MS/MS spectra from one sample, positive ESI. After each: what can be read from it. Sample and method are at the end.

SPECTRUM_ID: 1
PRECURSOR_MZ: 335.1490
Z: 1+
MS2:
335.1483:999 precursor,
275.1274:581 C16H19O4+ (C2H4O2 lost),
215.1065:562 C14H15O2+,
229.1221:453 C15H17O2+,
257.1170:433 C16H17O3+ (C2H6O3 lost),
201.0908:385 C13H13O2+,
289.1431:374 C17H21O4+ (CH2O2 lost),
317.1383:373 C18H21O5+ (H2O lost),
243.1014:372 C15H15O3+ (C3H8O3 lost),
303.1226:349 C17H19O5+ (CH4O lost),
187.1115:340 C13H15O+,
275.0911:315 C15H15O5+ (C3H8O lost),
173.0959:311 C12H13O+,
215.0700:295 C13H11O3+,
197.0959:278 C14H13O+,
187.0751:275 C12H11O2+,
247.1327:271 C15H19O3+ (C3H4O3 lost),
317.1747:261
Interpretation: Ion formula C18H23O6+; adduct and structure open. Estimated probability 1.00. Retention time: 6.8 min.

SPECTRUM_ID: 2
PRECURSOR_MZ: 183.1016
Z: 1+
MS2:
119.0852:999 C9H11+ (CH2O2 + H2O lost),
91.0539:788 C7H7+ (C3H8O3 lost),
137.0959:748 C9H13O+ (CH2O2 lost),
95.0852:654 C7H11+ (C3H4O3 lost),
93.0696:519 C7H9+ (C3H6O3 lost),
123.0801:467 C8H11O+ (C2H4O2 lost),
67.0540:394 C5H7+,
109.1009:307 C8H13+ (C2H2O3 lost),
165.0908:222 C10H13O2+ (H2O lost),
113.9633:214,
55.0177:206 C3H3O+,
155.0853:192,
168.0931:157,
147.0802:152 C10H11O+ (2 H2O lost),
81.0696:150 C6H9+,
109.0646:150 C7H9O+ (C3H6O2 lost),
183.1013:146 precursor,
95.0489:125 C6H7O+ (C4H8O2 lost)
Interpretation: Ion formula C10H15O3+; adduct and structure open. Estimated probability 1.00. Retention time: 6.8 min.

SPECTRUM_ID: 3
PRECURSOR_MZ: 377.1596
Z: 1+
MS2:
377.1589:999 precursor,
317.1381:451 C18H21O5+ (C2H4O2 lost),
299.1275:375 C18H19O4+ (C2H6O3 lost),
257.1169:368 C16H17O3+,
345.1330:360 C19H21O6+ (CH4O lost),
359.1485:323 C20H23O6+ (H2O lost),
285.1117:301 C17H17O4+ (C3H8O3 lost),
331.1536:277 C19H23O5+ (CH2O2 lost),
271.1327:267 C17H19O3+,
243.1013:244 C15H15O3+,
211.1114:235 C15H15O+,
239.1064:231 C16H15O2+,
253.1221:222 C17H17O2+,
243.1377:207 C16H19O2+,
285.1482:204 C18H21O3+ (C2H4O4 lost),
359.1854:196,
229.1219:186 C15H17O2+,
303.1223:183 C17H19O5+ (C3H6O2 lost)
Interpretation: Ion formula C20H25O7+; adduct and structure open. Estimated probability 1.00. Retention time: 6.8 min.

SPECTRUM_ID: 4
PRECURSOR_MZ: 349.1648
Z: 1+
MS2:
349.1642:999 precursor,
229.1220:438 C15H17O2+,
289.1068:437 C16H17O5+ (C3H8O lost),
289.1433:434 C17H21O4+ (C2H4O2 lost),
331.1537:416 C19H23O5+ (H2O lost),
271.1326:414 C17H19O3+ (C2H6O3 lost),
215.1064:382 C14H15O2+,
229.0856:357 C14H13O3+,
243.1013:343 C15H15O3+,
317.1382:333 C18H21O5+ (CH4O lost),
257.1170:333 C16H17O3+ (C3H8O3 lost),
303.1588:319 C18H23O4+ (CH2O2 lost),
243.1377:318 C16H19O2+,
211.1115:304 C15H15O+,
271.0964:298 C16H15O4+ (C3H10O2 lost),
201.0908:296 C13H13O2+,
173.0958:279 C12H13O+,
257.0806:263
Interpretation: Ion formula C19H25O6+; adduct and structure open. Estimated probability 1.00. Retention time: 6.8 min.

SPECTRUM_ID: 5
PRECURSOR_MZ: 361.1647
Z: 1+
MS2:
361.1644:999 precursor,
301.1433:428 C18H21O4+ (C2H4O2 lost),
343.1538:293 C20H23O5+ (H2O lost),
315.1588:279 C19H23O4+ (CH2O2 lost),
283.1327:254 C18H19O3+ (C2H6O3 lost),
301.1068:246 C17H17O5+ (C3H8O lost),
241.1221:238 C16H17O2+,
329.1386:228 C19H21O5+ (CH4O lost),
227.1064:226 C15H15O2+,
255.1377:222 C17H19O2+,
269.1169:212 C17H17O3+ (C3H8O3 lost),
213.0908:200 C14H13O2+,
241.0856:189 C15H13O3+,
255.1013:184 C16H15O3+,
287.1274:164 C17H19O4+ (C3H6O2 lost),
315.1224:162 C18H19O5+ (C2H6O lost),
273.1120:156 C16H17O4+ (C4H8O2 lost),
329.1017:155
Interpretation: Ion formula C20H25O6+; adduct and structure open. Estimated probability 1.00. Retention time: 6.8 min.

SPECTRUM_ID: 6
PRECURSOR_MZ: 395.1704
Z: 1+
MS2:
395.1697:999 precursor,
317.1382:923 C18H21O5+ (C2H6O3 lost),
377.1594:749 C20H25O7+ (H2O lost),
335.1488:719 C18H23O6+ (C2H4O2 lost),
303.1224:701 C17H19O5+ (C3H8O3 lost),
363.1436:687 C19H23O7+ (CH4O lost),
257.1170:685 C16H17O3+,
275.1275:683 C16H19O4+,
285.1119:625 C17H17O4+,
345.1331:607 C19H21O6+ (CH6O2 lost),
299.1273:588 C18H19O4+ (C2H8O4 lost),
229.1220:582 C15H17O2+,
215.1064:574 C14H15O2+,
243.1013:548 C15H15O3+,
289.1432:520 C17H21O4+,
229.0857:484 C14H13O3+,
173.0959:470 C12H13O+,
271.0964:470
Interpretation: C20H27O8+; most likely C20H26O8 as [M+H]+. No structure assigned. Estimated probability 0.92. Retention time: 6.8 min.

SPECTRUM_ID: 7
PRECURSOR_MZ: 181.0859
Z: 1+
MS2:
153.0910:999 C9H13O2+ (CO lost),
135.0804:885 C9H11O+ (CH2O2 lost),
181.0857:557 precursor,
93.0698:549 C7H9+ (C3H4O3 lost),
111.0440:322 C6H7O2+ (C4H6O lost),
117.0697:253 C9H9+ (CH2O2 + H2O lost),
79.0541:241 C6H7+,
107.0854:214 C8H11+ (C2H2O3 lost),
55.0178:194 C3H3O+,
91.0541:179 C7H7+ (C3H6O3 lost),
125.0596:169 C7H9O2+ (C3H4O lost),
107.0490:135 C7H7O+ (C3H6O2 lost),
139.0752:129 C8H11O2+ (C2H2O lost),
67.0541:104 C5H7+,
111.0803:100 C7H11O+ (C3H2O2 lost),
163.0753:95 C10H11O2+ (H2O lost),
121.0646:61 C8H9O+ (C2H4O2 lost),
81.0697:48 C6H9+
Interpretation: Ion formula C10H13O3+; adduct and structure open. Estimated probability 1.00. Retention time: 6.8 min.

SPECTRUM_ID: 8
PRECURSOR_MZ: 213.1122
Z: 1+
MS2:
153.0910:999 C9H13O2+ (C2H4O2 lost),
181.0858:955 C10H13O3+ (CH4O lost),
135.0804:739 C9H11O+ (C2H6O3 lost),
93.0697:305 C7H9+,
139.0752:251 C8H11O2+ (C3H6O2 lost),
107.0854:131 C8H11+,
117.0697:126 C9H9+ (C2H8O4 lost),
111.0439:113 C6H7O2+,
125.0596:110 C7H9O2+ (C4H8O2 lost),
111.0803:100 C7H11O+,
79.0541:98 C6H7+,
163.0753:94 C10H11O2+ (CH6O2 lost),
101.0596:85 C5H9O2+,
67.0541:84 C5H7+,
55.0178:80 C3H3O+,
91.0541:80 C7H7+,
109.1011:75 C8H13+,
119.0854:51 C9H11+ (C2H6O4 lost)
Interpretation: Ion formula C11H17O4+; adduct and structure open. Estimated probability 1.00. Retention time: 6.8 min.

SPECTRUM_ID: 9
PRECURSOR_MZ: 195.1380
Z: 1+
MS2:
137.0958:999 C9H13O+ (C3H6O lost),
121.1009:562 C9H13+ (C3H6O2 lost),
135.0802:559 C9H11O+ (C3H8O lost),
93.0696:463 C7H9+,
107.0852:394 C8H11+ (C4H8O2 lost),
195.1377:360 precursor,
135.1166:269 C10H15+ (C2H4O2 lost),
79.0539:259 C6H7+,
177.1271:253 C12H17O+ (H2O lost),
109.1009:239 C8H13+ (C4H6O2 lost),
121.0645:218 C8H9O+ (C4H10O lost),
57.0333:209 C3H5O+,
119.0852:191 C9H11+ (C3H8O2 lost),
91.0539:163 C7H7+,
95.0852:161 C7H11+,
149.1322:156 C11H17+ (CH2O2 lost),
165.0697:155,
105.0696:151 C8H9+ (C4H10O2 lost)
Interpretation: Ion formula C12H19O2+; adduct and structure open. Estimated probability 1.00. Retention time: 6.8 min.

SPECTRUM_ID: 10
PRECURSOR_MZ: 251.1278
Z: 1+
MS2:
251.1275:999 precursor,
191.1063:553 C12H15O2+ (C2H4O2 lost),
125.0231:490 C6H5O3+,
191.0700:420 C11H11O3+ (C3H8O lost),
209.1170:407 C12H17O3+ (C2H2O lost),
177.0907:394 C11H13O2+ (C3H6O2 lost),
163.0751:360 C10H11O2+ (C4H8O2 lost),
131.0853:340 C10H11+,
193.0857:320 C11H13O3+ (C3H6O lost),
219.1013:320 C13H15O3+ (CH4O lost),
173.0958:300 C12H13O+ (C2H6O3 lost),
149.0959:297 C10H13O+,
135.0802:288 C9H11O+,
107.0852:273 C8H11+,
149.0594:272 C9H9O2+,
119.0852:263 C9H11+,
145.1009:261 C11H13+,
121.1009:242 C9H13+
Interpretation: Ion formula C14H19O4+; adduct and structure open. Estimated probability 1.00. Retention time: 6.8 min.

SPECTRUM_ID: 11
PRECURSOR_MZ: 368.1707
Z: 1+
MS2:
262.1070:999 C14H16NO4+,
294.1332:301 C15H20NO5+ (C3H6O2 lost),
368.1702:151 precursor,
336.1439:91 C17H22NO6+ (CH4O lost),
220.0964:65 C12H14NO3+,
304.1177:59 C16H18NO5+ (C2H8O2 lost)
Interpretation: Ion formula C18H26NO7+; adduct and structure open. Estimated probability 1.00. Retention time: 6.8 min.

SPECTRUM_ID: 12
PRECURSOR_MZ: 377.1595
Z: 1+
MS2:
377.1577:999 precursor,
317.1371:419 C18H21O5+ (C2H4O2 lost),
299.1264:324 C18H19O4+ (C2H6O3 lost),
257.1161:312 C16H17O3+,
271.1318:311 C17H19O3+,
345.1322:307 C19H21O6+ (CH4O lost),
285.1111:294 C17H17O4+ (C3H8O3 lost),
359.1474:293 C20H23O6+ (H2O lost),
331.1525:245 C19H23O5+ (CH2O2 lost),
229.1214:230 C15H17O2+,
359.1842:221,
239.1056:220 C16H15O2+,
211.1109:210 C15H15O+,
313.1420:204 C19H21O4+ (CH2O2 + H2O lost),
215.1058:201 C14H15O2+,
285.1475:192 C18H21O3+ (C2H4O4 lost),
243.1006:176 C15H15O3+,
243.1370:174 C16H19O2+
Interpretation: Ion formula C20H25O7+; adduct and structure open. Estimated probability 1.00. Retention time: 6.9 min.

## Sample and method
MS platform: Orbitrap Fusion Lumos
Material: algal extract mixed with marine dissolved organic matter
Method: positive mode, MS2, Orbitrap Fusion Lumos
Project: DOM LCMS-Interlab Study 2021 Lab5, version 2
